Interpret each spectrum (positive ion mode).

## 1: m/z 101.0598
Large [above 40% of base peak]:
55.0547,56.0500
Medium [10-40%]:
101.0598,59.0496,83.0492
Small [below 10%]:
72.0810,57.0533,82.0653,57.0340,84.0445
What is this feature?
Composition C5H9O2+; not identified further. Possibly formed in the source. RT 0.3 min.
Assigned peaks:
m/z 55.0547 C4H7+ (CH2O2 lost)
m/z 59.0496 C3H7O+ (C2H2O lost)
m/z 83.0492 C5H7O+ (H2O lost)
m/z 101.0598 C5H9O2+ precursor

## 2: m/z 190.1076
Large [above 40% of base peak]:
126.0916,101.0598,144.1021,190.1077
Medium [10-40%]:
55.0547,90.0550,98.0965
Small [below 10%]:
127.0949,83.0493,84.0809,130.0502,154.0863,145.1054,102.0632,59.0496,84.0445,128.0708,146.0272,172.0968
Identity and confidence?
Composition C8H16NO4+; not identified further. Class: Carboxylic acids and derivatives. RT 0.3 min.
Assigned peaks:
m/z 55.0547 C4H7+
m/z 83.0493 C5H7O+
m/z 84.0809 C5H10N+
m/z 90.0550 C3H8NO2+
m/z 98.0965 C6H12N+ (C2H4O4 lost)
m/z 101.0598 C5H9O2+ (C3H7NO2 lost)
m/z 126.0916 C7H12NO+ (CH2O2 + H2O lost)
m/z 130.0502 C5H8NO3+ (C3H8O lost)
m/z 144.1021 C7H14NO2+ (CH2O2 lost)
m/z 154.0863 C8H12NO2+ (2 H2O lost)
m/z 190.1077 C8H16NO4+ precursor

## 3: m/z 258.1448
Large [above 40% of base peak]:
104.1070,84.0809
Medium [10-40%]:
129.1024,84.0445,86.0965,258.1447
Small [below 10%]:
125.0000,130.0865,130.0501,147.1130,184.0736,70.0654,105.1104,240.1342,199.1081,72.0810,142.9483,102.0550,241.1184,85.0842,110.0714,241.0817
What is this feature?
Composition C11H20N3O4+; not identified further. Class: Carboxylic acids and derivatives. RT 0.3 min.
Assigned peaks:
m/z 70.0654 C4H8N+
m/z 84.0445 C4H6NO+
m/z 84.0809 C5H10N+
m/z 86.0965 C5H12N+
m/z 104.1070 C5H14NO+
m/z 129.1024 C6H13N2O+
m/z 130.0501 C5H8NO3+
m/z 130.0865 C6H12NO2+
m/z 147.1130 C6H15N2O2+
m/z 240.1342 C11H18N3O3+ (H2O lost)
m/z 258.1447 C11H20N3O4+ precursor

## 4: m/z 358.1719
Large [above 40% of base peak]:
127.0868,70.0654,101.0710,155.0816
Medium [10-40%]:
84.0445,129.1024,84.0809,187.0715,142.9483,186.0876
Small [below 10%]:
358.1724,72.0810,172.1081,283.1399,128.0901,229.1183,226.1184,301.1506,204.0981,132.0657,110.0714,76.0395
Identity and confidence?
C14H24N5O6+; most likely C14H23N5O6 as [M+H]+. No structure assigned. RT 0.3 min.
Assigned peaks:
m/z 70.0654 C4H8N+
m/z 72.0810 C4H10N+
m/z 76.0395 C2H6NO2+
m/z 84.0445 C4H6NO+
m/z 84.0809 C5H10N+
m/z 101.0710 C4H9N2O+
m/z 110.0714 C5H8N3+
m/z 127.0868 C6H11N2O+
m/z 129.1024 C6H13N2O+
m/z 132.0657 C5H10NO3+
m/z 155.0816 C7H11N2O2+
m/z 172.1081 C7H14N3O2+
m/z 186.0876 C7H12N3O3+
m/z 187.0715 C7H11N2O4+
m/z 204.0981 C7H14N3O4+
m/z 226.1184 C10H16N3O3+
m/z 229.1183 C10H17N2O4+
m/z 283.1399 C12H19N4O4+ (C2H5NO2 lost)
m/z 301.1506 C12H21N4O5+ (C2H3NO lost)
m/z 358.1724 C14H24N5O6+ precursor
Possible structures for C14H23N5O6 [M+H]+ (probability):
NCC(=O)N1CCCC1C(=O)NC(CCC(N)=O)C(=O)NCC(=O)O (in silico) 0.18
something else 0.82

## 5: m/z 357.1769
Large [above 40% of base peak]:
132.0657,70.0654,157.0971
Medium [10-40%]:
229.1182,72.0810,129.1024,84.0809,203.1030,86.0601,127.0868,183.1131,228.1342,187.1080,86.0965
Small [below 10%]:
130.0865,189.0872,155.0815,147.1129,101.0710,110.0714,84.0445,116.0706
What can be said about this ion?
C15H25N4O6+; most likely C15H24N4O6 as [M+H]+. No structure assigned. Class: Polypeptides. RT 0.3 min.
Assigned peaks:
m/z 70.0654 C4H8N+
m/z 72.0810 C4H10N+
m/z 84.0445 C4H6NO+
m/z 84.0809 C5H10N+
m/z 86.0601 C4H8NO+
m/z 86.0965 C5H12N+
m/z 101.0710 C4H9N2O+
m/z 110.0714 C5H8N3+
m/z 127.0868 C6H11N2O+
m/z 129.1024 C6H13N2O+
m/z 130.0865 C6H12NO2+
m/z 132.0657 C5H10NO3+
m/z 147.1129 C6H15N2O2+
m/z 155.0815 C7H11N2O2+
m/z 157.0971 C7H13N2O2+
m/z 183.1131 C9H15N2O2+
m/z 187.1080 C8H15N2O3+
m/z 189.0872 C7H13N2O4+
m/z 203.1030 C8H15N2O4+
m/z 228.1342 C10H18N3O3+
m/z 229.1182 C10H17N2O4+
Possible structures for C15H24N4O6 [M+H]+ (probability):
CC(NC(=O)C1CCCN1)C(=O)NCC(=O)N1CC(O)CC1C(=O)O (in silico) 0.09
CC(NC(=O)CNC(=O)C1CCCN1)C(=O)N1CC(O)CC1C(=O)O (in silico) 0.06
something else 0.85

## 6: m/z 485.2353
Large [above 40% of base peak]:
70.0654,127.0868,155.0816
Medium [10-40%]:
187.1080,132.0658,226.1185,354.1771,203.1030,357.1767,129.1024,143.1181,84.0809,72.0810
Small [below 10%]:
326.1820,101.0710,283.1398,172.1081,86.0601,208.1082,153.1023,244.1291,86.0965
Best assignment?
C20H33N6O8+; most likely C20H32N6O8 as [M+H]+. No structure assigned. RT 0.4 min.
Assigned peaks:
m/z 70.0654 C4H8N+
m/z 72.0810 C4H10N+
m/z 84.0809 C5H10N+
m/z 86.0601 C4H8NO+
m/z 86.0965 C5H12N+
m/z 101.0710 C4H9N2O+
m/z 127.0868 C6H11N2O+
m/z 129.1024 C6H13N2O+
m/z 132.0658 C5H10NO3+
m/z 143.1181 C7H15N2O+
m/z 153.1023 C8H13N2O+
m/z 155.0816 C7H11N2O2+
m/z 172.1081 C7H14N3O2+
m/z 187.1080 C8H15N2O3+
m/z 203.1030 C8H15N2O4+
m/z 208.1082 C10H14N3O2+
m/z 226.1185 C10H16N3O3+
m/z 244.1291 C10H18N3O4+
m/z 354.1771 C15H24N5O5+
m/z 357.1767 C15H25N4O6+

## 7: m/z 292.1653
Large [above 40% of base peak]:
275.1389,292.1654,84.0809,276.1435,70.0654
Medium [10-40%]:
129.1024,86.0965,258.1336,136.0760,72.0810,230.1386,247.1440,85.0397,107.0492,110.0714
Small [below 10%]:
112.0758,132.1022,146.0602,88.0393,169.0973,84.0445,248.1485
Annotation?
Composition C15H22N3O3+; not identified further. This ion alone may not settle the call. RT 0.4 min.
Assigned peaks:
m/z 70.0654 C4H8N+
m/z 72.0810 C4H10N+
m/z 84.0445 C4H6NO+
m/z 84.0809 C5H10N+
m/z 85.0397 C3H5N2O+
m/z 86.0965 C5H12N+
m/z 88.0393 C3H6NO2+
m/z 107.0492 C7H7O+
m/z 110.0714 C5H8N3+
m/z 112.0758 C6H10NO+
m/z 129.1024 C6H13N2O+
m/z 132.1022 C6H14NO2+
m/z 136.0760 C8H10NO+
m/z 146.0602 C9H8NO+
m/z 169.0973 C8H13N2O2+
m/z 247.1440 C14H19N2O2+ (CH3NO lost)
m/z 275.1389 C15H19N2O3+ (NH3 lost)
m/z 292.1654 C15H22N3O3+ precursor

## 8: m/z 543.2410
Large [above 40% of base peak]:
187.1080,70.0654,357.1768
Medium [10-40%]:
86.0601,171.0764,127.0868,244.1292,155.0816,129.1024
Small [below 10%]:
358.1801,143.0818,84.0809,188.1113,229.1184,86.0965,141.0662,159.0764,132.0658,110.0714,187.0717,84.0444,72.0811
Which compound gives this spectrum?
C22H35N6O10+; most likely C22H34N6O10 as [M+H]+. No structure assigned. RT 0.4 min.
Assigned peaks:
m/z 70.0654 C4H8N+
m/z 84.0809 C5H10N+
m/z 86.0601 C4H8NO+
m/z 86.0965 C5H12N+
m/z 127.0868 C6H11N2O+
m/z 129.1024 C6H13N2O+
m/z 132.0658 C5H10NO3+
m/z 141.0662 C6H9N2O2+
m/z 143.0818 C6H11N2O2+
m/z 155.0816 C7H11N2O2+
m/z 159.0764 C6H11N2O3+
m/z 171.0764 C7H11N2O3+
m/z 187.1080 C8H15N2O3+
m/z 229.1184 C10H17N2O4+
m/z 244.1292 C10H18N3O4+
Possible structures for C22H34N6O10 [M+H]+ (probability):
CC(NC(=O)C1CCCN1C(=O)CNC(=O)C1CC(O)CN1C(=O)C(CCC(=O)O)NC(=O)CN)C(=O)O (in silico) 0.19
something else 0.81

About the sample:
Organism: Clostridium sporogenes
Instrument: Q Exactive
Preparation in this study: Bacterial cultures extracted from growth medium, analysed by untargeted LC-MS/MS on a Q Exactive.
Time: 72 h
Strain: G000007625 | Clostridium sporogenes ATCC 15579
Material: bacterial culture
Treatment: bile acids added
Data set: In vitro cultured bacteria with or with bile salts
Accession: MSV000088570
